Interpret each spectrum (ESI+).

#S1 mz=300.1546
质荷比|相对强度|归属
107.0610|15|
110.0714|15|
110.9765|43|
112.0867|300|C5H10N3+
115.0367|11|
124.0264|15|
124.0759|84|C7H10NO+
126.0578|12|
134.8744|11|
136.9923|13|
137.0390|15|
138.9709|23|
139.0043|41|
139.0094|18|
144.0584|19|
147.9186|18|
150.1026|183|C8H12N3+
151.1058|34|
156.9785|23|
162.0531|33|
168.1129|999|C8H14N3O+
169.1168|64|
174.0079|15|
186.0161|29|
191.1400|24|
205.0932|13|
241.0540|12|
265.7683|21|
ID: C13H22N3O5+; most likely C13H21N3O5 as [M+H]+. No structure assigned. Retention 72 s. CE 15.
Structure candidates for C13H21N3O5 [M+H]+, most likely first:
  CCC(=O)NCCc1cn(C2OC(CO)C(O)C2O)cn1: 0.35
  not listed: 0.65

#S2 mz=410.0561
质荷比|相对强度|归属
153.0573|15|
180.0438|10|
181.0517|13|
209.0472|439|
210.0504|52|
216.0210|20|
244.0157|106|
245.0208|23|
246.0131|31|
246.0307|10|
251.0814|19|
259.0628|13|
261.0422|92|C13H10ClN2O2+
262.0449|14|
263.0392|30|
270.0312|10|
287.0575|999|C15H12ClN2O2+
288.0606|150|
289.0551|329|
290.0579|34|
313.0732|92|C17H14ClN2O2+ (loss of H3NO3S)
314.0765|18|
315.0707|29|
330.0992|629|C17H17ClN3O2+ (loss of SO3)
331.1026|111|
332.0968|218|
333.0995|28|
410.0554|60|precursor
ID: C17H17ClN3O5S+; most likely C17H16ClN3O5S as [M+H]+. No structure assigned. Likely class: Benzoxazines. Retention 169 s. CE 15.
Structure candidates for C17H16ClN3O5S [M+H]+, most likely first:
  O=S(=O)(O)Oc1ccc2c(c1)N=C(N1CCNCC1)c1cc(Cl)ccc1O2 (in silico): 0.09
  O=S(=O)(O)Oc1ccc2c(c1)Oc1ccc(Cl)cc1C(N1CCNCC1)=N2 (in silico): 0.06
  not listed: 0.85

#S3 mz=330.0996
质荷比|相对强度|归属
126.0463|19|
152.0493|16|
153.0573|87|
180.0444|32|
181.0518|46|C9H10ClN2+
188.0262|15|
209.0472|845|C10H10ClN2O+
210.0502|107|
216.0209|37|
218.0172|13|
244.0157|120|C13H7ClNO2+ (loss of C4H10N2)
245.0207|27|
246.0125|43|
251.0814|29|
252.0878|17|
259.0630|16|
261.0423|83|C13H10ClN2O2+ (loss of C4H7N)
262.0448|15|
263.0391|26|
270.0310|16|
287.0573|999|C15H12ClN2O2+ (loss of C2H5N)
288.0604|140|
289.0548|316|
290.0579|39|
313.0730|95|C17H14ClN2O2+ (loss of NH3)
314.0760|15|
315.0704|29|
330.0997|287|precursor
ID: C17H17ClN3O2+; most likely C17H16ClN3O2 as [M+H]+. No structure assigned. Retention 170 s. CE 15.
Structure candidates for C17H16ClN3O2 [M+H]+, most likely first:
  8-Hydroxyamoxapine, Oc1ccc2c(c1)N=C(N1CCNCC1)c1cc(Cl)ccc1O2: 0.16
  7-Hydroxyamoxapine, Oc1ccc2c(c1)Oc1ccc(Cl)cc1C(N1CCNCC1)=N2: 0.16
  not listed: 0.68

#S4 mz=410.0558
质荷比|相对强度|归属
153.0571|10|
209.0467|205|
210.0499|28|
216.0202|14|
217.0518|11|
223.0866|11|
231.0682|12|
242.0601|11|
244.0157|51|
246.0130|19|
251.0813|15|
259.0627|53|
261.0422|100|C13H10ClN2O2+
261.0600|15|
262.0454|14|
263.0387|36|
287.0576|999|C15H12ClN2O2+
288.0607|154|
289.0547|313|
290.0577|38|
313.0731|119|C17H14ClN2O2+ (loss of H3NO3S)
314.0764|23|
315.0700|46|
330.0995|873|C17H17ClN3O2+ (loss of SO3)
331.1028|139|
332.0969|278|
333.1001|35|
410.0559|100|precursor
ID: C17H17ClN3O5S+; most likely C17H16ClN3O5S as [M+H]+. No structure assigned. Likely class: Benzoxazines. Retention 207 s. CE 15.
Structure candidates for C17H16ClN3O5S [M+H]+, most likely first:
  O=S(=O)(O)Oc1ccc2c(c1)N=C(N1CCNCC1)c1cc(Cl)ccc1O2 (in silico): 0.09
  O=S(=O)(O)Oc1ccc2c(c1)Oc1ccc(Cl)cc1C(N1CCNCC1)=N2 (in silico): 0.06
  not listed: 0.85

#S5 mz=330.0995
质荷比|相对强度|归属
134.0612|18|
153.0569|65|
153.0610|18|
181.0520|38|
188.0259|33|
209.0466|558|C10H10ClN2O+
209.0706|23|
210.0499|69|
216.0184|19|
217.0507|18|
223.0875|24|
229.0520|21|
242.0619|18|
244.0163|92|C13H7ClNO2+ (loss of C4H10N2)
246.0111|21|
251.0781|20|
259.0629|68|C14H12ClN2O+ (loss of C3H5NO)
261.0419|122|C13H10ClN2O2+ (loss of C4H7N)
261.0611|21|
263.0378|23|
287.0574|999|C15H12ClN2O2+ (loss of C2H5N)
288.0605|139|
289.0547|362|
290.0568|58|
313.0736|135|C17H14ClN2O2+ (loss of NH3)
314.0763|25|
315.0708|46|
330.0999|361|precursor
ID: C17H17ClN3O2+; most likely C17H16ClN3O2 as [M+H]+. No structure assigned. Retention 208 s. CE 15.
Structure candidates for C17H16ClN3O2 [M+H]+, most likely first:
  8-Hydroxyamoxapine, Oc1ccc2c(c1)N=C(N1CCNCC1)c1cc(Cl)ccc1O2: 0.16
  7-Hydroxyamoxapine, Oc1ccc2c(c1)Oc1ccc(Cl)cc1C(N1CCNCC1)=N2: 0.16
  not listed: 0.68

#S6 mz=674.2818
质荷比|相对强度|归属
104.0528|177|C4H10NS+
112.0757|61|C6H10NO+
120.0807|773|C8H10N+
121.0847|78|
130.0653|139|C9H8N+
132.0812|168|C9H10N+
140.0711|156|C7H10NO2+
158.0965|64|C11H12N+
166.0849|199|
185.0901|60|
203.1165|69|
206.0995|443|C12H16NS+
207.1025|66|
213.0867|106|C9H13N2O4+
249.1228|133|C13H17N2O3+
251.1207|999|C13H19N2OS+
252.1241|174|
253.1173|57|C12H17N2O4+
267.1314|77|
277.1185|72|C14H17N2O4+
279.1153|205|
360.1543|213|
378.1659|104|
408.1565|227|
509.2035|210|
525.2347|68|
656.2703|85|C32H42N5O8S+ (loss of H2O)
674.2821|147|precursor
ID: C32H44N5O9S+; most likely C32H43N5O9S as [M+H]+. No structure assigned. Likely class: Carboxylic acids and derivatives. Retention 237 s. CE 15.
Structure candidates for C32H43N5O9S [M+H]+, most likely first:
  CSCCC(N)C(=O)NC(Cc1ccccc1)C(=O)NC(CCC(=O)O)C(=O)NC(C(=O)NC(Cc1ccccc1)C(=O)O)C(C)O (in silico): 0.21
  not listed: 0.79

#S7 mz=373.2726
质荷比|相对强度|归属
105.0694|210|C8H9+
109.1028|117|
119.0857|122|C9H11+
121.1026|246|C9H13+
128.0610|135|
130.0748|178|
133.1023|186|C10H13+
142.0760|150|
143.0841|262|
144.0908|117|
145.1015|356|C11H13+
146.1070|122|
159.1180|142|C12H15+
169.1026|246|C13H13+
171.1131|170|
173.1291|138|
173.1337|227|C13H17+
185.1339|230|C14H17+
187.1445|226|
199.1504|352|
200.1533|130|
213.1605|201|
227.1799|275|C17H23+
241.1939|164|C18H25+
247.1614|116|
319.2365|142|
355.2647|999|C24H35O2+ (loss of H2O)
356.2641|212|
ID: The ion is C24H37O3+. Retention 391 s. CE 15.

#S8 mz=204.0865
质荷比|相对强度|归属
101.0230|39|
105.0722|86|
109.0288|160|C6H5O2+ (loss of C2H9NO3)
110.0620|71|
111.0645|25|
114.0547|34|
115.0543|27|
119.0848|65|
126.0543|156|C6H8NO2+ (loss of C2H6O3)
126.0588|123|
127.0370|23|
130.0677|32|
132.0634|26|
133.1024|40|
138.0546|999|C7H8NO2+ (loss of CH6O3)
139.0561|25|
144.0654|479|C6H10NO3+ (loss of C2H4O2)
145.0661|111|
145.0789|50|
147.1181|22|
149.0628|24|
161.1006|35|
162.1060|22|
176.0573|23|
189.1619|30|
190.0758|43|
191.0723|53|
191.9980|34|
ID: The ion is C8H14NO5+. Likely class: Organooxygen compounds. Retention 403 s. CE 15.
Structure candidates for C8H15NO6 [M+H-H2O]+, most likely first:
  N-acetylglucosamine, CC(=O)NC1C(O)OC(CO)C(O)C1O: 0.08
  N-Acetyl-D-Mannosamine, CC(=O)NC(C=O)C(O)C(O)C(O)CO: 0.07
  not listed: 0.85

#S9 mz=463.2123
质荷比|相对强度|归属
117.0699|27|
118.0657|18|
195.1160|16|
196.1117|317|
197.1150|44|
224.1070|31|
252.1377|999|C17H18NO+
253.1411|173|
254.1436|16|
463.2121|72|precursor
ID: desmethyl loperamide, CNC(=O)C(CCN1CCC(O)(c2ccc(Cl)cc2)CC1)(c1ccccc1)c1ccccc1; C28H31ClN2O2, [M+H]+. No standard was run. Likely class: Benzene and substituted derivatives. Retention 412 s. CE 15.
Structure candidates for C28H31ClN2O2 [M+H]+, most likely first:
  desmethyl loperamide, CNC(=O)C(CCN1CCC(O)(c2ccc(Cl)cc2)CC1)(c1ccccc1)c1ccccc1: 0.99
  not listed: 0.01

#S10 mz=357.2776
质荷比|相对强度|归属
105.0688|443|C8H9+
106.0746|188|
107.0855|797|C8H11+
107.0899|205|
109.0999|260|C8H13+
109.1030|346|
115.0570|250|
119.0847|999|C9H11+
120.0872|208|
121.1015|736|C9H13+
127.0774|262|
131.0843|396|C10H11+
133.1010|685|C10H13+
135.1171|481|C10H15+
145.1004|462|C11H13+
147.1164|953|C11H15+
149.1336|298|C11H17+
159.1143|198|
160.0949|204|
161.1312|571|C12H17+
173.1317|721|C13H17+
175.1110|231|C12H15O+
201.1634|360|C15H21+
213.1631|313|C16H21+
215.1798|368|C16H23+
222.1180|184|
301.2120|188|
357.2769|611|precursor
ID: Ion formula probably C24H37O2+. Retention 437 s. CE 15.

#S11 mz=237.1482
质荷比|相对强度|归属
105.0720|75|
107.0864|44|C8H11+
109.0992|55|
110.1059|52|
122.1055|41|
125.0634|104|
129.0728|60|
135.0803|979|C9H11O+
136.0848|81|
137.0601|73|C8H9O2+
137.0971|59|C9H13O+
138.0611|43|
138.0680|132|
140.0457|45|
149.0966|51|C10H13O+ (loss of C4H8O2)
156.8933|67|
166.0874|41|
167.1453|49|
170.8444|42|
177.9626|43|
179.9845|51|
191.1434|51|C13H19O+ (loss of CH2O2)
192.1510|77|
195.1370|999|C12H19O2+ (loss of C2H2O)
196.0076|69|
196.1401|215|
211.8292|95|
237.1482|165|precursor
ID: The ion is C14H21O3+. Retention 452 s. CE 15.

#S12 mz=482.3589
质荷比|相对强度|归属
104.1072|999|C5H14NO+
105.1111|68|
125.0001|369|C2H6O4P+
166.0631|147|C5H13NO3P+
184.0738|600|C5H15NO4P+
185.0768|34|
464.3482|15|
482.3590|964|precursor
ID: [M+H]+ of LPC O-16:0, C24H52NO6P. Retention 532 s. CE 15.

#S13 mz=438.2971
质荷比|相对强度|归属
135.0014|39|
135.1177|63|C10H15+
141.0686|25|
142.0986|35|
175.0388|21|
184.8901|28|
209.0089|38|
266.2840|999|C18H36N+
266.3194|30|
266.7726|22|
266.8293|23|
267.2844|138|
267.2934|52|
268.2954|58|
284.2937|229|C18H38NO+
285.0483|36|
285.2965|114|
285.3023|28|
299.9970|29|
302.0710|28|
343.1539|22|
357.1524|24|
363.1067|41|
364.2657|22|
365.2648|61|
367.2444|22|
420.2924|22|
438.2955|25|precursor
ID: C21H45NO6P+; most likely C21H44NO6P as [M+H]+. No structure assigned. Likely class: Glycerophospholipids. Retention 534 s. CE 15.

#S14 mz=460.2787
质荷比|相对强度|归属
124.9377|80|
173.0368|135|
176.9919|164|C3H7NaO5P+
184.8845|97|
194.1875|113|C11H25NNa+
200.8658|147|
254.8775|118|
258.8154|122|
273.1318|80|
277.1267|84|
282.1504|105|
290.9945|63|
292.2859|128|
292.3005|860|C20H38N+
310.3101|999|C20H40NO+
319.2453|63|
322.0801|151|
332.6964|92|
348.7799|118|
360.2086|76|
387.6789|71|
390.2801|67|C20H41NO4P+ (loss of CH3NaO2)
399.2239|67|C19H37NaO5P+ (loss of C2H7NO)
408.2662|71|
417.2305|168|
418.2412|63|
446.3088|71|
ID: [M+Na]+ of LPE O-16:1, C21H44NO6P. Another ion of the same compound would help confirm this. Retention 535 s. CE 15.

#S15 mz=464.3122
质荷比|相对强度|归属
109.1008|16|
155.0107|26|C3H8O5P+
222.2224|12|
292.2996|999|C20H38N+
293.3024|261|
294.3033|23|
310.3101|447|C20H40NO+
311.3126|110|
311.3186|39|
312.3172|20|
390.2765|101|C20H41NO4P+ (loss of C3H6O2)
391.2757|11|
446.3019|172|C23H45NO5P+ (loss of H2O)
447.3044|51|
464.3121|189|precursor
ID: LPE O-18:2, C23H46NO6P, [M+H]+ (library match). The chain is known only by its carbons and double bonds. Compound class: ether lysophosphatidylethanolamine. Retention 537 s. CE 15.

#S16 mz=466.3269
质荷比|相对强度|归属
155.0091|26|
294.3145|999|C20H40N+
295.3180|240|
296.3207|26|
312.3250|325|C20H42NO+
313.3288|88|
314.3306|20|
392.2898|38|
448.3171|102|C23H47NO5P+ (loss of H2O)
449.3149|29|
449.3256|19|
466.3269|149|precursor
ID: C23H49NO6P+; most likely C23H48NO6P as [M+H]+. No structure assigned. Likely class: Glycerophospholipids. Retention 569 s. CE 15.
Structure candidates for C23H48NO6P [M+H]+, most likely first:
  CCCCCCCCC=CCCCCCCCCNCCOP(=O)(O)OCC(O)CO (in silico): 0.09
  not listed: 0.91

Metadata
Mass spectrometer: Waters SYNAPT G2-S
